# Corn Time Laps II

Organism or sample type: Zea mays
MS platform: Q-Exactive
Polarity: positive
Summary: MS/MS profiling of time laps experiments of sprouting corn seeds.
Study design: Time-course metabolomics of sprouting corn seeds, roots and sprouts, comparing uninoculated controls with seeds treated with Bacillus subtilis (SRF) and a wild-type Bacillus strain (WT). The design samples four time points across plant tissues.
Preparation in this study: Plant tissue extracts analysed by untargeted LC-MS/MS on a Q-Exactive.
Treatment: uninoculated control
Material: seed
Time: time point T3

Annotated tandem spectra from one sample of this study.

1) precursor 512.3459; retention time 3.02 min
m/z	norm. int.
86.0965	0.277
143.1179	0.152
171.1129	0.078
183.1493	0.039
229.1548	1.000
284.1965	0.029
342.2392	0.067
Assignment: C25H46N5O6+; most likely C25H45N5O6 as [M+H]+. No structure assigned. Confidence 0.99.
Peak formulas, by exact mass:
342.2392 C17H32N3O4+
229.1548 C11H21N2O3+
171.1129 C8H15N2O2+
143.1179 C7H15N2O+
86.0965 C5H12N+

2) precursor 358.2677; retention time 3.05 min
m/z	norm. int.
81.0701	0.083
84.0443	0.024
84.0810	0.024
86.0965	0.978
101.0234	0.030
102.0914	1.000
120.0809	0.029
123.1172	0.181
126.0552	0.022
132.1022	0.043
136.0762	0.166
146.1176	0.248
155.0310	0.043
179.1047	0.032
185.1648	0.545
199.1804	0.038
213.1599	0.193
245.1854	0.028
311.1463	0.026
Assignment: C18H36N3O4+; most likely C18H35N3O4 as [M+H]+. No structure assigned. Likely class: Polypeptides. Confidence 0.98.
Peak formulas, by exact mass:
213.1599 C11H21N2O2+
185.1648 C10H21N2O+
146.1176 C7H16NO2+
136.0762 C8H10NO+
132.1022 C6H14NO2+
123.1172 C9H15+
102.0914 C5H12NO+
86.0965 C5H12N+
81.0701 C6H9+

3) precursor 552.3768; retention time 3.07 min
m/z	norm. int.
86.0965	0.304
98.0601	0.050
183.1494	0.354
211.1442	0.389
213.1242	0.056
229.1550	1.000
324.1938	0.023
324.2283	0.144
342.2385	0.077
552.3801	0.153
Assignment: C28H50N5O6+; most likely C28H49N5O6 as [M+H]+. No structure assigned. Confidence 1.00.
Peak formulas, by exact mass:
552.3801 C28H50N5O6+ precursor
342.2385 C17H32N3O4+
324.2283 C17H30N3O3+
229.1550 C11H21N2O3+
213.1242 C10H17N2O3+
211.1442 C11H19N2O2+
183.1494 C10H19N2O+
98.0601 C5H8NO+
86.0965 C5H12N+
Possible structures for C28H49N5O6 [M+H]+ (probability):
CC(C)CC(N)C(=O)N1CCCC1C(=O)NC(CC(C)C)C(=O)N1CCCC1C(=O)NC(CC(C)C)C(=O)O 33%
CCC(C)C(N)C(=O)N1CCCC1C(=O)NC(C(=O)N1CCCC1C(=O)NC(C(=O)O)C(C)CC)C(C)CC (in silico) 10%
none of these 57%

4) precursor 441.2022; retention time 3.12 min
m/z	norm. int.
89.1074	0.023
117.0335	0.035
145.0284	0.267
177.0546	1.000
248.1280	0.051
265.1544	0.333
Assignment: C24H28N2O6, [M+H]+: Diferuloyl putrescine or an isomer (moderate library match). c1(OC)cc(C=CC(=O)NCCCCNC(=O)C=Cc2ccc(O)c(OC)c2)ccc1O. Belongs to Benzenoids > Phenols.
Peak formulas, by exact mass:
265.1544 C14H21N2O3+
248.1280 C14H18NO3+
177.0546 C10H9O3+
145.0284 C9H5O2+
117.0335 C8H5O+

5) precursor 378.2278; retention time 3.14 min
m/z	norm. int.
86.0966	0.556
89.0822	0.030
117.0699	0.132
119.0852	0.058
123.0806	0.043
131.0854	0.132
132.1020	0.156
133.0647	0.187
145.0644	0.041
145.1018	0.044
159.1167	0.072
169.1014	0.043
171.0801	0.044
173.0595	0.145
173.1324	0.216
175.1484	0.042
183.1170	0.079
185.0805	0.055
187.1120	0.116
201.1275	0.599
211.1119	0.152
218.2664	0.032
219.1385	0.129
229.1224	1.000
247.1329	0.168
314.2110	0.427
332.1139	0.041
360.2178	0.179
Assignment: C21H32NO5+; most likely C21H31NO5 as [M+H]+. No structure assigned. Confidence 0.93.
Peak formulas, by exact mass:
360.2178 C21H30NO4+ loss of H2O
314.2110 C20H28NO2+ loss of CH2O2 + H2O
247.1329 C15H19O3+
229.1224 C15H17O2+
219.1385 C14H19O2+
201.1275 C14H17O+
187.1120 C13H15O+
185.0805 C9H13O4+
183.1170 C14H15+
175.1484 C13H19+
173.1324 C13H17+
173.0595 C11H9O2+
171.0801 C12H11O+
169.1014 C13H13+
159.1167 C12H15+
145.1018 C11H13+
145.0644 C10H9O+
133.0647 C9H9O+
132.1020 C6H14NO2+
131.0854 C10H11+
123.0806 C8H11O+
119.0852 C9H11+
117.0699 C9H9+
86.0966 C5H12N+
